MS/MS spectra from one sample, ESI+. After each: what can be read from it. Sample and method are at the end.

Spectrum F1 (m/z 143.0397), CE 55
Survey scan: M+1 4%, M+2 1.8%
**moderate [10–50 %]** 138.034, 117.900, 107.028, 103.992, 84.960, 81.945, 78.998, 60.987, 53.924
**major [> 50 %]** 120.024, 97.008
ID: No annotation. RT 3.0 min.

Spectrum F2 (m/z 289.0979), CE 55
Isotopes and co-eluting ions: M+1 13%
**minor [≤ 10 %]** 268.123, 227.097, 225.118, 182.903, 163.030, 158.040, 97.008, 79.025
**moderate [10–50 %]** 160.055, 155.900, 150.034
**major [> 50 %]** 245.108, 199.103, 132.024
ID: Not annotated. RT 3.0 min.

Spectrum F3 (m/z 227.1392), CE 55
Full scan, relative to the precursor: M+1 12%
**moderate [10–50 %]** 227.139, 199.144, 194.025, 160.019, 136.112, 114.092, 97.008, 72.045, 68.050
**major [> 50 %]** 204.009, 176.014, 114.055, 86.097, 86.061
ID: Composition C11H19N2O3+; not identified further. RT 3.1 min.
Peaks:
227.139 C11H19N2O3+ precursor
199.144 C10H19N2O2+ (CO lost)
136.112 C9H14N+ (C2H5NO3 lost)
114.092 C6H12NO+ (C5H7NO2 lost)
114.055 C5H8NO2+ (C6H11NO lost)
86.097 C5H12N+ (C6H7NO3 lost)
86.061 C4H8NO+ (C7H11NO2 lost)
72.045 C3H6NO+ (C8H13NO2 lost)
68.050 C4H6N+ (C7H13NO3 lost)
Candidates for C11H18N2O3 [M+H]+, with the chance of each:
32% cyclo(L-Leu-L-4-Hyp), CC(C)CC1NC(=O)C2CC(O)CN2C1=O
6% cyclo(2-Hydroxy-Pro-Leu), CC(C)CC1NC(=O)C2(O)CCCN2C1=O
62% none of these

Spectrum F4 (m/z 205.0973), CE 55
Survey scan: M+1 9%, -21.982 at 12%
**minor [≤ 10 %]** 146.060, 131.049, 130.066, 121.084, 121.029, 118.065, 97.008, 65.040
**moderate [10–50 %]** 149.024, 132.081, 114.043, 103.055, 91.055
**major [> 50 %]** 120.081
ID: C11H13N2O2+; most likely C11H12N2O2 as [M+H]+. No structure assigned. RT 3.1 min.
Peaks:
146.060 C9H8NO+ (C2H5NO lost)
132.081 C9H10N+ (C2H3NO2 lost)
131.049 C9H7O+ (C2H6N2O lost)
130.066 C9H8N+ (C2H5NO2 lost)
121.029 C7H5O2+ (C4H8N2 lost)
120.081 C8H10N+ (C3H3NO2 lost)
118.065 C8H8N+ (C3H5NO2 lost)
103.055 C8H7+ (C3H6N2O2 lost)
91.055 C7H7+ (C4H6N2O2 lost)
65.040 C5H5+ (C6H8N2O2 lost)
Candidates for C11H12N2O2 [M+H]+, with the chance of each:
21% O=C1CNC(=O)C(Cc2ccccc2)N1
79% none of these

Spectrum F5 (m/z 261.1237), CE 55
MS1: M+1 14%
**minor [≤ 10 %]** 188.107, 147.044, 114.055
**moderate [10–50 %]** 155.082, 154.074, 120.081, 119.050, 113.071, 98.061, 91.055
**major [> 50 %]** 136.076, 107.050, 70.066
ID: Level 2: cyclo(tyrosyl-prolyl) | C14H16N2O3 | [M+H]+ | O=C1C(Cc2ccc(O)cc2)N=C(O)C2CCCN12. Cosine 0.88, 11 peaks. RT 3.2 min.
Peaks:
188.107 C12H14NO+ (C2H3NO2 lost)
155.082 C7H11N2O2+ (C7H6O lost)
154.074 C7H10N2O2+•
147.044 C9H7O2+ (C5H10N2O lost)
136.076 C8H10NO+ tyrosine immonium
119.050 C8H7O+ (C6H10N2O2 lost)
113.071 C5H9N2O+ (C9H8O2 lost)
107.050 C7H7O+ hydroxybenzyl
98.061 C5H8NO+ (C9H9NO2 lost)
70.066 C4H8N+ pyrrolinium (proline/pyrrolidine immonium)

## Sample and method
Organism: Bacteroides fragilis
Instrument: Thermo Q-Exactive HF
Study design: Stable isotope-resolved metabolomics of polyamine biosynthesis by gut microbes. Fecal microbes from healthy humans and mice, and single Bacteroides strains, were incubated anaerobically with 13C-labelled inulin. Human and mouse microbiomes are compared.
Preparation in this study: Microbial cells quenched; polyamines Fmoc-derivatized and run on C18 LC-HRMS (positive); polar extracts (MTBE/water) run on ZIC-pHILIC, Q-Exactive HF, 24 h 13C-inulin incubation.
Time: 24 h
Strain: ATCC 25285
Treatment: 13C-labelled inulin tracer
Method: Fmoc-derivatization-LC-HRMS
Material: microbial cells
Title: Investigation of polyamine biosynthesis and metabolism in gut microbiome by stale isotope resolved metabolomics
